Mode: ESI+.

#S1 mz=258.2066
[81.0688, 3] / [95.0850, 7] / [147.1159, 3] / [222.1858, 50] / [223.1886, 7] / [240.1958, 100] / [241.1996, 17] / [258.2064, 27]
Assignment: Ion C14H28NO3+, likely [M+H]+ of C14H27NO3; structure open. RT 177 s.
Fragment ions: 95.0850: C7H11+ | 222.1858: C14H24NO+ (2 H2O lost) | 240.1958: C14H26NO2+ (H2O lost) | 258.2064: C14H28NO3+ precursor
Ranked candidates for C14H27NO3 [M+H]+: CC1NC(CCCCCCCC(=O)O)CCC1O (0.21) | none of these (0.79)

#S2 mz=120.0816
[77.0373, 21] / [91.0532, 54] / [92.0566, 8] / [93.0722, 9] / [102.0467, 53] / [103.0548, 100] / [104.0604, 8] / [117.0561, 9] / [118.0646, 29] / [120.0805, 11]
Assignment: The ion is C8H10N+. RT 33 s.
Fragment ions: 91.0532: C7H7+ (CH3N lost) | 102.0467: C8H6+• | 103.0548: C8H7+ (NH3 lost) | 120.0805: C8H10N+ precursor

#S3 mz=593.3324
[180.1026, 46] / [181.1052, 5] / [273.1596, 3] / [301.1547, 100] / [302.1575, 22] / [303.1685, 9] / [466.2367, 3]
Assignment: Ion C33H45N4O6+, likely [M+H]+ of C33H44N4O6; structure open. Class: Tetrapyrroles and derivatives. RT 408 s.
Fragment ions: 180.1026: C10H14NO2+ | 301.1547: C17H21N2O3+ | 303.1685: C17H23N2O3+
Ranked candidates for C33H44N4O6 [M+H]+: Urobilinogen, CCC1=C(C)C(Cc2[nH]c(Cc3[nH]c(CC4NC(=O)C(C)=C4CC)c(C)c3CCC(=O)O)c(CCC(=O)O)c2C)NC1=O (0.45) | none of these (0.55)

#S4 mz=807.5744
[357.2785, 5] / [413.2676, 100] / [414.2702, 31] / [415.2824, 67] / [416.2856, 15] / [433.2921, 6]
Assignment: The ion is C48H80NaO8+. Class: Steroids and steroid derivatives. RT 365 s.
Fragment ions: 357.2785: C24H37O2+

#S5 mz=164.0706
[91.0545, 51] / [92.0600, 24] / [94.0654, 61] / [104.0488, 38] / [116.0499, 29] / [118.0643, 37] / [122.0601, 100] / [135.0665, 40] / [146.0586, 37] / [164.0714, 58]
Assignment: The ion is C9H10NO2+. RT 167 s.
Fragment ions: 91.0545: C7H7+ (C2H3NO2 lost) | 94.0654: C6H8N+ (C3H2O2 lost) | 104.0488: C7H6N+ (C2H4O2 lost) | 116.0499: C8H6N+ (CH4O2 lost) | 118.0643: C8H8N+ (CH2O2 lost) | 122.0601: C7H8NO+ (C2H2O lost) | 164.0714: C9H10NO2+ precursor

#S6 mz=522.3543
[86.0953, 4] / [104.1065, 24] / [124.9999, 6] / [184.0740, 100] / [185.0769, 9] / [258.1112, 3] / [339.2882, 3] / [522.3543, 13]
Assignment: Fragments are those of a lysophosphatidylcholine. Mass fits LPC 18:1, C26H52NO7P, as [M+H]+. The chain is known only by its carbons and double bonds. RT 402 s.
Fragment ions: 86.0953: C5H12N+ | 104.1065: C5H14NO+ | 124.9999: C2H6O4P+ | 184.0740: C5H15NO4P+ | 522.3543: C26H53NO7P+ precursor

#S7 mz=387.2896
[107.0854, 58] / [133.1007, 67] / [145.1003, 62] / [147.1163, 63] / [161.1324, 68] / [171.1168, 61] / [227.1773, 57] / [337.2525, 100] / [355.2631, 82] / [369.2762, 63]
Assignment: The ion is C25H39O3+. Class: Steroids and steroid derivatives. RT 423 s.
Fragment ions: 107.0854: C8H11+ | 133.1007: C10H13+ | 145.1003: C11H13+ | 147.1163: C11H15+ | 161.1324: C12H17+ | 171.1168: C13H15+ | 337.2525: C24H33O+ (CH6O2 lost) | 355.2631: C24H35O2+ (CH4O lost) | 369.2762: C25H37O2+ (H2O lost)

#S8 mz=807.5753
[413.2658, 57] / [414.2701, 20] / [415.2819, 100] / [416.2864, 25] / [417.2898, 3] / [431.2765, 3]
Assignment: The ion is C48H80NaO8+. Class: Steroids and steroid derivatives. RT 342 s.

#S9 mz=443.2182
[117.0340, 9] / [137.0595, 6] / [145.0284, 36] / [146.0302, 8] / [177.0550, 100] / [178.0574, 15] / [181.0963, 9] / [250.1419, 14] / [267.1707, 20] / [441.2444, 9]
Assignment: The ion is C24H31N2O6+. Class: Cinnamic acids and derivatives. RT 237 s.
Fragment ions: 117.0340: C8H5O+ | 137.0595: C8H9O2+ | 145.0284: C9H5O2+ | 177.0550: C10H9O3+ | 181.0963: C9H13N2O2+ | 250.1419: C14H20NO3+ | 267.1707: C14H23N2O3+

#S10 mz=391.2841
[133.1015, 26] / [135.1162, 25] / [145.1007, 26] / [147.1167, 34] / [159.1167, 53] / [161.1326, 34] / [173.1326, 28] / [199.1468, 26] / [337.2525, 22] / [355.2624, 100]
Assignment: Ion C24H39O4+, likely [M+H]+ of C24H38O4; structure open. Class: Steroids and steroid derivatives. RT 291 s.
Fragment ions: 133.1015: C10H13+ | 135.1162: C10H15+ | 145.1007: C11H13+ | 147.1167: C11H15+ | 159.1167: C12H15+ | 161.1326: C12H17+ | 173.1326: C13H17+ | 199.1468: C15H19+ | 337.2525: C24H33O+ (3 H2O lost) | 355.2624: C24H35O2+ (2 H2O lost)
Ranked candidates: CC(CCC(=O)O)C1CCC2C3CC(=O)C4CC(O)CCC4(C)C3CCC12C as [M+H]+ (0.16) | 3beta,7beta-Dihydroxychol-5-en-24-oic Acid, CC(CCC(=O)O)C1CCC2C3C(O)C=C4CC(O)CCC4(C)C3CCC12C as [M+H]+ (0.06) | Muricholic acid, CC(CCC(=O)O)C1CCC2C3C(O)C(O)C4CC(O)CCC4(C)C3CCC12C as [M+H-H2O]+ (0.04) | 12alpha-hydroxy-3-oxo-5beta-cholan-24-oate, CC(CCC(=O)O)C1CCC2C3CCC4CC(=O)CCC4(C)C3CC(O)C12C as [M+H]+ (0.04) | none of these (0.70)

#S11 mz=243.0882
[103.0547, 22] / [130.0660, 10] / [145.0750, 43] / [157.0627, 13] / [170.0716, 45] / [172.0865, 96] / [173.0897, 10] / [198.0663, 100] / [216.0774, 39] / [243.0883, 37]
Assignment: Formula C12H10N4O2, ion [M+H]+. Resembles lumichrome (Cc1cc2nc3nc(O)nc(O)c3nc2cc1C) but not peak for peak; possibly an isomer. (Organoheterocyclic compounds / Pteridines and derivatives). RT 212 s.
Fragment ions: 103.0547: C8H7+ | 130.0660: C9H8N+ | 145.0750: C9H9N2+ (C3H2N2O2 lost) | 157.0627: C9H7N3+• | 170.0716: C10H8N3+ (C2H3NO2 lost) | 172.0865: C10H10N3+ (C2HNO2 lost) | 198.0663: C11H8N3O+ (CH3NO lost) | 216.0774: C11H10N3O2+ (HCN lost) | 243.0883: C12H11N4O2+ precursor

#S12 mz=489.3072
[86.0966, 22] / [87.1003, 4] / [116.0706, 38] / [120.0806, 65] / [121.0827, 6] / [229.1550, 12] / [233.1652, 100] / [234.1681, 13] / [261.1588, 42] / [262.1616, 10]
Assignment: Ion C26H41N4O5+, likely [M+H]+ of C26H40N4O5; structure open. Class: Polypeptides. RT 235 s.
Fragment ions: 86.0966: C5H12N+ | 116.0706: C5H10NO2+ | 120.0806: C8H10N+ | 229.1550: C11H21N2O3+ | 233.1652: C14H21N2O+ | 261.1588: C15H21N2O2+

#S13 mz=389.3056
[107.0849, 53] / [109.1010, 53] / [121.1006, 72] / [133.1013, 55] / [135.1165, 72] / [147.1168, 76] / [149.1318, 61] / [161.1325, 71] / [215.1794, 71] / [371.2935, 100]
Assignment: The ion is C25H41O3+. Class: Steroids and steroid derivatives. RT 419 s.
Fragment ions: 107.0849: C8H11+ | 109.1010: C8H13+ | 121.1006: C9H13+ | 133.1013: C10H13+ | 135.1165: C10H15+ | 147.1168: C11H15+ | 149.1318: C11H17+ | 161.1325: C12H17+ | 215.1794: C16H23+ | 371.2935: C25H39O2+ (H2O lost)
Ranked candidates for C25H42O4 [M+H-H2O]+: Methyl Deoxycholate, COC(=O)CCC(C)C1CCC2C3CCC4CC(O)CCC4(C)C3CC(O)C12C (0.23) | COC1CCC2(C)C(CCC3C2CC(O)C2(C)C(C(C)CCC(=O)O)CCC32)C1 (0.03) | none of these (0.74)

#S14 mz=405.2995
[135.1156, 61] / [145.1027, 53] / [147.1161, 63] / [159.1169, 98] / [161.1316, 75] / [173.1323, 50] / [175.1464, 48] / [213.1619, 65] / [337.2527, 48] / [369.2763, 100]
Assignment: The ion is C25H41O4+. Class: Steroids and steroid derivatives. RT 337 s.
Fragment ions: 147.1161: C11H15+ | 159.1169: C12H15+ | 161.1316: C12H17+ | 173.1323: C13H17+ | 337.2527: C24H33O+ (CH8O3 lost) | 369.2763: C25H37O2+ (2 H2O lost)

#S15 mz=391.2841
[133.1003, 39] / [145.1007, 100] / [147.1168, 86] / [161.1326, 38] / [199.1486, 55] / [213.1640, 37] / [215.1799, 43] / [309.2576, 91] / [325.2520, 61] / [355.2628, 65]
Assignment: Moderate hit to 12-Ketolithocholic acid, CC12C(=O)CC3C(CCC4CC(O)CCC43C)C1CCC2C(C)CCC(=O)O; C24H38O4 as [M+H]+. The formula is firmer than the structure. (Steroids and steroid derivatives). RT 349 s.
Fragment ions: 133.1003: C10H13+ | 145.1007: C11H13+ | 147.1168: C11H15+ | 161.1326: C12H17+ | 199.1486: C15H19+ | 213.1640: C16H21+ | 215.1799: C16H23+ | 309.2576: C23H33+ (CH6O4 lost) | 355.2628: C24H35O2+ (2 H2O lost)

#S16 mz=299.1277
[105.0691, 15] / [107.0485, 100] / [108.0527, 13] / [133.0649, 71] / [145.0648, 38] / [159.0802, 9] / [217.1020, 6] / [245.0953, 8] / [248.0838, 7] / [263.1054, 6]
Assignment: Level 3: C18H18O4 | [M+H]+ | Enterolactone or isomer | O=C1OCC(Cc2cccc(O)c2)C1Cc1cccc(O)c1. (Lignans, neolignans and related compounds / Furanoid lignans). RT 272 s.
Fragment ions: 105.0691: C8H9+ | 107.0485: C7H7O+ | 133.0649: C9H9O+ | 145.0648: C10H9O+ | 159.0802: C11H11O+ | 217.1020: C17H13+ (CH6O4 lost) | 245.0953: C18H13O+ (3 H2O lost)

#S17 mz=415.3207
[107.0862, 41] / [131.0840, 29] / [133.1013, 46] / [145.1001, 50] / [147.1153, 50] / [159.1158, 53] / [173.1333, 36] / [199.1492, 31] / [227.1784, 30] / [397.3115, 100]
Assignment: The ion is C27H43O3+. Class: Steroids and steroid derivatives. RT 321 s.
Fragment ions: 107.0862: C8H11+ | 133.1013: C10H13+ | 145.1001: C11H13+ | 159.1158: C12H15+ | 173.1333: C13H17+ | 199.1492: C15H19+ | 227.1784: C17H23+ | 397.3115: C27H41O2+ (H2O lost)

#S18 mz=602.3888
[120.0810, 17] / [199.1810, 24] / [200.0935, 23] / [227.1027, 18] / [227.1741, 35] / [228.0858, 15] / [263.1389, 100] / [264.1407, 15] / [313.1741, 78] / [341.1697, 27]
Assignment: Ion C32H52N5O6+, likely [M+H]+ of C32H51N5O6; structure open. Class: Polypeptides. RT 263 s.
Fragment ions: 120.0810: C8H10N+ | 199.1810: C11H23N2O+ | 200.0935: C10H10N5+ | 227.1027: C10H15N2O4+ | 228.0858: C10H14NO5+ | 263.1389: C14H19N2O3+ | 341.1697: C16H25N2O6+

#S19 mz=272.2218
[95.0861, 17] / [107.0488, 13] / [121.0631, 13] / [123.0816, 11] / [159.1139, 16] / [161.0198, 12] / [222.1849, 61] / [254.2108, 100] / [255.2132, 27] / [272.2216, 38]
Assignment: The ion is C15H30NO3+. RT 216 s.
Fragment ions: 95.0861: C7H11+ | 107.0488: C7H7O+ | 222.1849: C14H24NO+ (CH6O2 lost) | 254.2108: C15H28NO2+ (H2O lost) | 272.2216: C15H30NO3+ precursor

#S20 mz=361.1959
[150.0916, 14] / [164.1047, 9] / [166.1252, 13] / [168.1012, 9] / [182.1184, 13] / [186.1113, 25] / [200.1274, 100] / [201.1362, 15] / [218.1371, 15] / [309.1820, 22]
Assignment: The ion is C16H29N2O7+. RT 69 s.
Fragment ions: 150.0916: C9H12NO+ | 168.1012: C9H14NO2+ | 182.1184: C10H16NO2+ | 186.1113: C9H16NO3+ | 200.1274: C10H18NO3+ | 218.1371: C10H20NO4+

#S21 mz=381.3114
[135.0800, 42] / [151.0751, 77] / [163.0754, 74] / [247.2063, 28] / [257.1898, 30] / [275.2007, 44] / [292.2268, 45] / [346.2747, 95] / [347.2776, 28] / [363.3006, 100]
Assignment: Tentative composition C22H41N2O3+. RT 309 s.
Fragment ions: 135.0800: C9H11O+ | 151.0751: C9H11O2+ | 163.0754: C10H11O2+ | 247.2063: C17H27O+ | 292.2268: C18H30NO2+ (C4H11NO lost) | 346.2747: C22H36NO2+ (H2O + NH3 lost) | 363.3006: C22H39N2O2+ (H2O lost)

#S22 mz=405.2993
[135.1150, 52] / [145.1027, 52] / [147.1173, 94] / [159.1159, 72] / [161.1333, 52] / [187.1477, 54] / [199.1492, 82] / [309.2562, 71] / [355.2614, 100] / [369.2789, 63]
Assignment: Level 3: C25H40O4 | [M+H]+ | methyl (3alpha)-3-hydroxy-12-oxocholan-24-oate or isomer | COC(=O)CCC(C)C1CCC2C3CCC4CC(O)CCC4(C)C3CC(=O)C12C. (Steroids and steroid derivatives). RT 395 s.
Fragment ions: 147.1173: C11H15+ | 159.1159: C12H15+ | 161.1333: C12H17+ | 187.1477: C14H19+ | 199.1492: C15H19+ | 309.2562: C23H33+ (C2H8O4 lost) | 355.2614: C24H35O2+ (CH6O2 lost) | 369.2789: C25H37O2+ (2 H2O lost)

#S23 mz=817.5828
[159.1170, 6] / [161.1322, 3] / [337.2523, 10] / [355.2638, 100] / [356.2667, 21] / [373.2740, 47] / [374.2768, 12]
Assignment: The ion is C48H81O10+. Class: Steroids and steroid derivatives. RT 292 s.
Fragment ions: 159.1170: C12H15+ | 337.2523: C24H33O+ | 355.2638: C24H35O2+ | 373.2740: C24H37O3+
Ranked candidates for C24H40O5 [2M+H]+: cholic acid, CC(CCC(=O)O)C1CCC2C3C(O)CC4CC(O)CCC4(C)C3CC(O)C12C (0.30) | none of these (0.70)

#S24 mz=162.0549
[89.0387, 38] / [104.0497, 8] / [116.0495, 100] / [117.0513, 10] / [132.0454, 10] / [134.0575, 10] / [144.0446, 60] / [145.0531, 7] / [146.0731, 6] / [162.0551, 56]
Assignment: Ion C9H8NO2+, likely [M+H]+ of C9H7NO2; structure open. RT 151 s.
Fragment ions: 89.0387: C7H5+ (C2H3NO2 lost) | 104.0497: C7H6N+ (C2H2O2 lost) | 116.0495: C8H6N+ (CH2O2 lost) | 144.0446: C9H6NO+ (H2O lost) | 162.0551: C9H8NO2+ precursor
Ranked candidates for C9H7NO2 [M+H]+: 2,8-Quinolinediol, O=c1ccc2cccc(O)c2[nH]1 (0.11) | quinoline-2,6-diol, Oc1ccc2nc(O)ccc2c1 (0.05) | Quinoline-4,8-diol, Oc1ccnc2c(O)cccc12 (0.03) | none of these (0.81)

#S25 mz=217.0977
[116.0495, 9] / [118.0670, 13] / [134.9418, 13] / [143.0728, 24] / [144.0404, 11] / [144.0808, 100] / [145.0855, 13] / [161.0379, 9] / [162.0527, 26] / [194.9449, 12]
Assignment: Ion C12H13N2O2+, likely [M+H]+ of C12H12N2O2; structure open. Class: Indoles and derivatives. RT 91 s.
Fragment ions: 116.0495: C8H6N+ | 143.0728: C10H9N+• | 144.0808: C10H10N+ (C2H3NO2 lost)

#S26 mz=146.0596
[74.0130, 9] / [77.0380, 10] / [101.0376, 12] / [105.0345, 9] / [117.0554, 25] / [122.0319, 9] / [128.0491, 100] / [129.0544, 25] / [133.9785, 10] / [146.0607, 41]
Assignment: The ion is C9H8NO+. RT 148 s.
Fragment ions: 77.0380: C6H5+ (C3H3NO lost) | 101.0376: C8H5+ (CH3NO lost) | 128.0491: C9H6N+ (H2O lost) | 146.0607: C9H8NO+ precursor

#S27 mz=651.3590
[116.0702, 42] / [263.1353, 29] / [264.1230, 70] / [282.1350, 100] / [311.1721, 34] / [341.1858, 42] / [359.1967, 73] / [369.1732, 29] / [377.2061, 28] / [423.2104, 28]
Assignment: Ion C32H51N4O10+, likely [M+H]+ of C32H50N4O10; structure open. Class: Carboxylic acids and derivatives. RT 230 s.
Fragment ions: 116.0702: C5H10NO2+ | 263.1353: C9H19N4O5+ | 264.1230: C14H18NO4+ | 282.1350: C14H20NO5+ | 311.1721: C14H23N4O4+ | 341.1858: C20H25N2O3+ | 359.1967: C20H27N2O4+ | 377.2061: C20H29N2O5+

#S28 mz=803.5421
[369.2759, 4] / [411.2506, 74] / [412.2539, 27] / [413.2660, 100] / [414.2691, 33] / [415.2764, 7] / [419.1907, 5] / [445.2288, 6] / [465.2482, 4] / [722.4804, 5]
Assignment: The ion is C48H76NaO8+. Class: Steroids and steroid derivatives. RT 346 s.
Fragment ions: 369.2759: C23H38NaO2+

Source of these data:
Organism: Mus musculus
Acquired on: maXis
Study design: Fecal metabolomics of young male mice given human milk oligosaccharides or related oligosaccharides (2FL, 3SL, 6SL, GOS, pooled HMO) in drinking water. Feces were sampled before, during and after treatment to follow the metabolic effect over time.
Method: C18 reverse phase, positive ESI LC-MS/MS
Treatment stage: Post-treatment
Time: day after treatment: d12
Material: feces
Treatment: 2FL in drinking water
Repository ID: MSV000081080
